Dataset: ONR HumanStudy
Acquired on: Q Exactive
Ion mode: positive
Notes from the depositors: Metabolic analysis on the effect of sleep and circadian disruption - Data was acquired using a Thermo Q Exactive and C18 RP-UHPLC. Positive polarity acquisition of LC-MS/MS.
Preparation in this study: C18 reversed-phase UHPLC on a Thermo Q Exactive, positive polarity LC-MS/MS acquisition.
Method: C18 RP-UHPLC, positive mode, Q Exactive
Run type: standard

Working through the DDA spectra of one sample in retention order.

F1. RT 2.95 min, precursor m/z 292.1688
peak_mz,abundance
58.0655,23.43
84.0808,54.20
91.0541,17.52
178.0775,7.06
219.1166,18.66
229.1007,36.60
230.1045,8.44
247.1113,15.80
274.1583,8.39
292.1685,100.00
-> Peaks explained: 229.1007 C18H13+, 84.0808 C5H10N+. Ion C20H22NO+, likely [M+H]+ of C20H21NO; structure open. Estimated probability 0.91.
Candidates for C20H21NO [M+H]+, with the chance of each: CN(C)CCC=C1c2ccccc2C2OC2c2ccccc21 0.24; CN(C)CCC=C1c2ccccc2CC(=O)c2ccccc21 (in silico) 0.14; none of these 0.62

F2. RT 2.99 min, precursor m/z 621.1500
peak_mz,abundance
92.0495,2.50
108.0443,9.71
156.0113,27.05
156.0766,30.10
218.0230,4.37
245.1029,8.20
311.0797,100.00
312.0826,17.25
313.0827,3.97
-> The ion is C24H29N8O8S2+. Estimated probability 0.98.

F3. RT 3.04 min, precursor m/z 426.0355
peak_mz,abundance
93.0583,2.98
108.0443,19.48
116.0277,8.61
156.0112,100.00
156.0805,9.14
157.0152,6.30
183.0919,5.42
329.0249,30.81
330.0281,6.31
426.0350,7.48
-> Ion C15H16N5O4S3+, likely [M+H]+ of C15H15N5O4S3; structure open. Estimated probability 1.00.
Candidates for C15H15N5O4S3 [M+H]+, with the chance of each: Cc1nnc(NS(=O)(=O)c2ccc(NS(=O)(=O)c3ccc(N)cc3)cc2)s1 (in silico) 0.22; none of these 0.78

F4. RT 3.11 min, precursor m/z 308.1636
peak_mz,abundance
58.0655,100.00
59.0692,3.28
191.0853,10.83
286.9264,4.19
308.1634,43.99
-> The ion is C20H22NO2+. Estimated probability 0.96.

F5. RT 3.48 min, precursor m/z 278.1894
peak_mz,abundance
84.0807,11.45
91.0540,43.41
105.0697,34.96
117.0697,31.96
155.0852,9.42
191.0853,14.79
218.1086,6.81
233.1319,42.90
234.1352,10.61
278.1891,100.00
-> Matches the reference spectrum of Amitriptyline. Formula C20H23N, ion [M+H]+, structure CN(C)CCC=C1c2ccccc2CCc2ccccc21.

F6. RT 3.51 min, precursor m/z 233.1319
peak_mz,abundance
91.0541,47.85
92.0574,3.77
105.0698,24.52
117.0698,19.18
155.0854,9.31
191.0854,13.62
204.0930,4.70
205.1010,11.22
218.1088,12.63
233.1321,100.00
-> The ion is C18H17+. Estimated probability 1.00. Possibly an in-source product of F5.

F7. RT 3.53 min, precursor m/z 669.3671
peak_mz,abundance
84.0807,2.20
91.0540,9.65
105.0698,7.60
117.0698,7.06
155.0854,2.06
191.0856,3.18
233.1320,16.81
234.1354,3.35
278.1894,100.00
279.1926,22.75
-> Assigned ions: 278.1894 C20H24N+, 233.1320 C18H17+. The ion is C42H50N2NaO4+. Estimated probability 0.91.
Candidates for C21H25NO2 [2M+Na]+, with the chance of each: CN(C)CCCC1(OC=O)c2ccccc2CCc2ccccc21 (in silico) 0.15; none of these 0.85

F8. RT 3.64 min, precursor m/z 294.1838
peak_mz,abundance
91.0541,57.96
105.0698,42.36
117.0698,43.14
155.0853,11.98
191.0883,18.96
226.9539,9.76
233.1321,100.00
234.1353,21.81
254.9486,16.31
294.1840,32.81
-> Fragments: 233.1321 C18H17+, 155.0853 C12H11+, 117.0698 C9H9+, 105.0698 C8H9+, 91.0541 C7H7+. The ion is C20H24NO+. Estimated probability 1.00.

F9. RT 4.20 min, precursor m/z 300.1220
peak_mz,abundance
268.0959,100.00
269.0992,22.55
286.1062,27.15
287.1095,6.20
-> Ion C17H18NO4+, likely [M+H]+ of C17H17NO4; structure open. Estimated probability 0.98.
Candidates for C17H17NO4 [M+H]+, with the chance of each: COC(=O)c1cc2cc3c4c(c2oc1=O)CCCN4CCC3 (in silico) 0.20; none of these 0.80

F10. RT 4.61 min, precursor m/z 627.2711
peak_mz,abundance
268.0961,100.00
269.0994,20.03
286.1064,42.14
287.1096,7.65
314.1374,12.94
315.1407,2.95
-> The ion is C36H39N2O8+. Estimated probability 0.99.
Candidates for C18H19NO4 [2M+H]+, with the chance of each: Coumarin 314, CCOC(=O)c1cc2cc3c4c(c2oc1=O)CCCN4CCC3 0.30; none of these 0.70

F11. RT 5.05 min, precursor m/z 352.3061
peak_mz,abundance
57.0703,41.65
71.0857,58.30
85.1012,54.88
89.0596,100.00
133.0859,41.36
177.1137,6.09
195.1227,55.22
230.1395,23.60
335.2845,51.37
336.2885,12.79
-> Main product ions: 195.1227 C8H19O5+, 85.1012 C6H13+, 71.0857 C5H11+, 57.0703 C4H9+. Ion C18H42NO5+, likely [M+NH4]+ of C18H38O5; structure open. Estimated probability 0.97.
Candidates for C18H38O5 [M+NH4]+, with the chance of each: 2-[2-[2-(2-decoxyethoxy)ethoxy]ethoxy]ethanol, CCCCCCCCCCOCCOCCOCCOCCO 0.57; 2-[2-[2-[2-(8-methylnonoxy)ethoxy]ethoxy]ethoxy]ethanol, CC(C)CCCCCCCOCCOCCOCCOCCO 0.07; none of these 0.36

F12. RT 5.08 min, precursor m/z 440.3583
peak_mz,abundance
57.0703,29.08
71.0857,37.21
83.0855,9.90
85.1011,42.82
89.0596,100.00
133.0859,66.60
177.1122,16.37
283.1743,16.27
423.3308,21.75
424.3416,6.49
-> Ion C22H50NO7+, likely [M+NH4]+ of C22H46O7; structure open. Estimated probability 0.99.
Candidates for C22H46O7 [M+NH4]+, with the chance of each: CCCCCCCCCCOCCOCCOCCOCCOCCOCCO 0.60; CC(C)CCCCCCCOCCOCCOCCOCCOCCOCCO 0.06; none of these 0.34

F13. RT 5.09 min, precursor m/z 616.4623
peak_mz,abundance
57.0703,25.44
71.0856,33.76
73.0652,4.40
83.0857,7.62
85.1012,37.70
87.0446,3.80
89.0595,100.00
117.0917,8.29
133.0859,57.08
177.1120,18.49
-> Assigned ions: 133.0859 C6H13O3+, 89.0595 C4H9O2+, 85.1012 C6H13+. Ion C30H66NO11+, likely [M+NH4]+ of C30H62O11; structure open. Class: Organooxygen compounds. Estimated probability 0.99.
Candidates for C30H62O11 [M+NH4]+, with the chance of each: CCCCCCCCCCOCCOCCOCCOCCOCCOCCOCCOCCOCCOCCO 0.46; none of these 0.54

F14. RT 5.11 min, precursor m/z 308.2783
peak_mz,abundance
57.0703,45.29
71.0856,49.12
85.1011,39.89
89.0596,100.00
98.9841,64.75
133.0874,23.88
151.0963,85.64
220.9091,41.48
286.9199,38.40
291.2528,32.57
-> Fragment formulas: 151.0963 C6H15O4+, 85.1011 C6H13+, 71.0856 C5H11+, 57.0703 C4H9+. Ion C16H38NO4+, likely [M+NH4]+ of C16H34O4; structure open. Estimated probability 0.94.
Candidates for C16H34O4 [M+NH4]+, with the chance of each: 2-[2-(2-decoxyethoxy)ethoxy]ethanol, CCCCCCCCCCOCCOCCOCCO 0.15; 2-[2-[2-(7-methylnonoxy)ethoxy]ethoxy]ethanol, CCC(C)CCCCCCOCCOCCOCCO 0.04; 2-[2-[2-(8-methylnonoxy)ethoxy]ethoxy]ethanol, CC(C)CCCCCCCOCCOCCOCCO 0.03; none of these 0.78

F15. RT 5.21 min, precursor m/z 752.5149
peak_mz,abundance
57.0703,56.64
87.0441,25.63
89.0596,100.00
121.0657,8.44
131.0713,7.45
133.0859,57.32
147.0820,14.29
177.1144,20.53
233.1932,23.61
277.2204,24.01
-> Main product ions: 133.0859 C6H13O3+, 89.0596 C4H9O2+. The ion is C38H74NO13+. Estimated probability 0.99.

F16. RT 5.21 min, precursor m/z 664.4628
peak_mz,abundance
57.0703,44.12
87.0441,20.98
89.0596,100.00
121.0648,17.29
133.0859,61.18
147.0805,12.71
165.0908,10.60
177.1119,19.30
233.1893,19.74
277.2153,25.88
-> Peaks explained: 277.2153 C18H29O2+, 133.0859 C6H13O3+, 89.0596 C4H9O2+, 57.0703 C4H9+. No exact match. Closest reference: Nonoxynol-9, CCCCCCCCCc1ccc(OCCOCCOCCOCCOCCOCCOCCOCCOCCO)cc1 ([M+NH4]+ 634.4525), shifted by +30.0106 (+CH2O). That gives C34H62O11 ([M+NH4]+). The scaffold is a hypothesis.

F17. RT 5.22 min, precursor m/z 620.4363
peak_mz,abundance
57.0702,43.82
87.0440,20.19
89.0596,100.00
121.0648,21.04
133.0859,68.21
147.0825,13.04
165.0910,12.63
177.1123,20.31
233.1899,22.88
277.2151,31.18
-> Fragment formulas: 133.0859 C6H13O3+, 89.0596 C4H9O2+, 57.0702 C4H9+. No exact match. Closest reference: Nonoxynol-9, CCCCCCCCCc1ccc(OCCOCCOCCOCCOCCOCCOCCOCCOCCO)cc1 ([M+NH4]+ 634.4525), shifted by -14.0157 (-CH2). So [M+NH4]+ of C32H58O10. Likely change: one CH2 fewer (demethylated form or lower homolog). The scaffold is a hypothesis.

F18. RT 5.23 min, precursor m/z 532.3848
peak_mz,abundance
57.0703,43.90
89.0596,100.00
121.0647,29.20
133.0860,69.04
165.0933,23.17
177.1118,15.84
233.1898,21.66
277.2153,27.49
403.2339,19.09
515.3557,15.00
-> Assigned ions: 515.3557 C28H51O8+, 403.2339 C20H35O8+, 277.2153 C18H29O2+, 233.1898 C16H25O+, 121.0647 C8H9O+, 57.0703 C4H9+. Ion C28H54NO8+, likely [M+NH4]+ of C28H50O8; structure open. Estimated probability 0.98.
Candidates for C28H50O8 [M+NH4]+, with the chance of each: CC(C)(C)CC(C)(C)c1ccc(OCCOCCOCCOCCOCCOCCOCCO)cc1 0.54; none of these 0.46

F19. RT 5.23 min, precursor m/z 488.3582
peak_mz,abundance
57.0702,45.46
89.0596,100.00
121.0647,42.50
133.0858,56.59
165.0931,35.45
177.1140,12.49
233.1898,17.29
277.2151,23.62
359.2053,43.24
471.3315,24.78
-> Ion C26H50NO7+, likely [M+NH4]+ of C26H46O7; structure open. Estimated probability 0.98.
Candidates for C26H46O7 [M+NH4]+, with the chance of each: CC(C)(C)CC(C)(C)c1ccc(OCCOCCOCCOCCOCCOCCO)cc1 0.55; none of these 0.45

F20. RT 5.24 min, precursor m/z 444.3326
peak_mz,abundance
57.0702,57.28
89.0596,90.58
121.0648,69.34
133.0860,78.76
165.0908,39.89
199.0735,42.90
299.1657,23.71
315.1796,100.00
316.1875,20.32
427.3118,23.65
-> Main product ions: 315.1796 C16H27O6+, 165.0908 C10H13O2+, 121.0648 C8H9O+, 57.0702 C4H9+. Ion C24H46NO6+, likely [M+NH4]+ of C24H42O6; structure open. Estimated probability 0.97.
Candidates for C24H42O6 [M+NH4]+, with the chance of each: CC(C)(C)CC(C)(C)c1ccc(OCCOCCOCCOCCOCCO)cc1 0.59; none of these 0.41

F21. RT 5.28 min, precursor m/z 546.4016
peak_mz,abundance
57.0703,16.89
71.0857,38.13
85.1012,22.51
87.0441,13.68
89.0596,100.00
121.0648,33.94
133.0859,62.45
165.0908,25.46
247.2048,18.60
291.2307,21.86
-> Ion C29H56NO8+, likely [M+NH4]+ of C29H52O8; structure open. Estimated probability 0.98.
Candidates for C29H52O8 [M+NH4]+, with the chance of each: CCCCCCCCCc1ccc(OCCOCCOCCOCCOCCOCCOCCO)cc1 0.49; CCCCCCC(C)(C)c1ccc(OCCOCCOCCOCCOCCOCCOCCO)cc1 0.06; CCC(C)CCC(CC)c1ccc(OCCOCCOCCOCCOCCOCCOCCO)cc1 0.05; CC(C)CCCCCCc1ccc(OCCOCCOCCOCCOCCOCCOCCO)cc1 0.03; none of these 0.37

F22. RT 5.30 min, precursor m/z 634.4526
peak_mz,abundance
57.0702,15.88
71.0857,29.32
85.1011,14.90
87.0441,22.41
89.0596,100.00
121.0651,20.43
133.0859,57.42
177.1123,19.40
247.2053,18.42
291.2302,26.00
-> Fragment formulas: 133.0859 C6H13O3+, 89.0596 C4H9O2+. [M+NH4]+, C33H60O10, CCCCCCCCCc1ccc(OCCOCCOCCOCCOCCOCCOCCOCCOCCO)cc1, Nonoxynol-9 [level 2]

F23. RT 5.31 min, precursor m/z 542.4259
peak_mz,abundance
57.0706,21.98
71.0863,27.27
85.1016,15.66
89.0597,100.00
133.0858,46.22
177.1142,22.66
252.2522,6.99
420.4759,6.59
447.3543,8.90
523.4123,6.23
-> The ion is C27H60NO9+. Class: Organooxygen compounds. Estimated probability 1.00.

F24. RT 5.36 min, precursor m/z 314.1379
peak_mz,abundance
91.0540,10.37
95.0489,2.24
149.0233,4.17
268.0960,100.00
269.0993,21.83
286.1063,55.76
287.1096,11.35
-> Fragment formulas: 286.1063 C16H16NO4+, 268.0960 C16H14NO3+, 149.0233 C8H5O3+, 91.0540 C7H7+. The ion is C18H20NO4+. Estimated probability 1.00.

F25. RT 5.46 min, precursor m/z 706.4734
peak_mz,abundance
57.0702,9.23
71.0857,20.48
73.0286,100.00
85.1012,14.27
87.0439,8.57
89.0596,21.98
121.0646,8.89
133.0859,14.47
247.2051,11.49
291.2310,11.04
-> Main product ions: 133.0859 C6H13O3+, 89.0596 C4H9O2+, 73.0286 C3H5O2+, 71.0857 C5H11+. Ion C36H68NO12+, likely [M+NH4]+ of C36H64O12; structure open. Estimated probability 0.92.
Candidates for C36H64O12 [M+NH4]+, with the chance of each: CCCCCCCCCc1ccc(OCCOCCOCCOCCOCCOCCOCCOCCOCCOCCOC=O)cc1 (in silico) 0.15; CCCCCCCCCc1ccc(OCCOCCOCCOCCOCCOCCOCCOCCOCCOCC(=O)OC)cc1 0.08; CCCCCCCCCc1ccc(OCCOCCOCCOCCOCCOCCOCCOCCOCCOCCC(=O)O)cc1 0.07; none of these 0.70

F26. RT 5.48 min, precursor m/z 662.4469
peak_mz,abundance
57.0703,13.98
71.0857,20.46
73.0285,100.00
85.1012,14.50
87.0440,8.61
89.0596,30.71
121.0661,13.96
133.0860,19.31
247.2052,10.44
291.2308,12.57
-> Ion C34H64NO11+, likely [M+NH4]+ of C34H60O11; structure open. Class: Benzene and substituted derivatives. Estimated probability 0.89.
Candidates for C34H60O11 [M+NH4]+, with the chance of each: CCCCCCCCCc1ccc(OCCOCCOCCOCCOCCOCCOCCOCCOCCOC=O)cc1 (in silico) 0.14; CCCCCCCCCc1ccc(OCCOCCOCCOCCOCCOCCOCCOCCOCCC(=O)O)cc1 0.13; CCCCCCCCCc1ccc(OCCOCCOCCOCCOCCOCCOCCOCCOCC(=O)OC)cc1 0.05; none of these 0.68

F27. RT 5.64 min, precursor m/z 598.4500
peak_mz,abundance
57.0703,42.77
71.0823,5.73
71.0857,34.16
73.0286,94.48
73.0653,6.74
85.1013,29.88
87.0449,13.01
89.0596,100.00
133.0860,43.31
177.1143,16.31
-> Peaks explained: 133.0860 C6H13O3+, 89.0596 C4H9O2+, 85.1013 C6H13+, 73.0286 C3H5O2+, 71.0857 C5H11+, 57.0703 C4H9+. Ion C30H64NO10+, likely [M+NH4]+ of C30H60O10; structure open. Estimated probability 0.95.
Candidates for C30H60O10 [M+NH4]+, with the chance of each: CCCCCCCCCCCCCOCCOCCOCCOCCOCCOCCOCCOCCOC=O (in silico) 0.18; CCCCCCCCCCCCCOCCOCCOCCOCCOCCOCCOCCOCCC(=O)O 0.04; none of these 0.78

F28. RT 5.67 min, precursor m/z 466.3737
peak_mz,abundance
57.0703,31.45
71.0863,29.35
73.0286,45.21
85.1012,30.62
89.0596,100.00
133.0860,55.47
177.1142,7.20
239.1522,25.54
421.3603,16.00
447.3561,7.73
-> The ion is C24H52NO7+. Estimated probability 0.90.

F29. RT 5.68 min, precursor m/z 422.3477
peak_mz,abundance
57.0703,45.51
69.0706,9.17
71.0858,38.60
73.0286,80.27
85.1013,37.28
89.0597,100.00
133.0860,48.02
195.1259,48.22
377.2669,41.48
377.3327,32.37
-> The ion is C22H48NO6+. Estimated probability 0.96.

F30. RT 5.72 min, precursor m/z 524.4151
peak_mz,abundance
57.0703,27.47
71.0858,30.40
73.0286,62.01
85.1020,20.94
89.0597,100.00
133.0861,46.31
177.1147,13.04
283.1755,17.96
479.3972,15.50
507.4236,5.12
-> Fragment formulas: 283.1755 C12H27O7+, 85.1020 C6H13+, 73.0286 C3H5O2+, 71.0858 C5H11+, 57.0703 C4H9+. Ion C27H58NO8+, likely [M+NH4]+ of C27H54O8; structure open. Estimated probability 0.94.
Candidates for C27H54O8 [M+NH4]+, with the chance of each: CCCCCCCCCCCCCCOCCOCCOCCOCCOCCOCCOC=O (in silico) 0.14; none of these 0.86
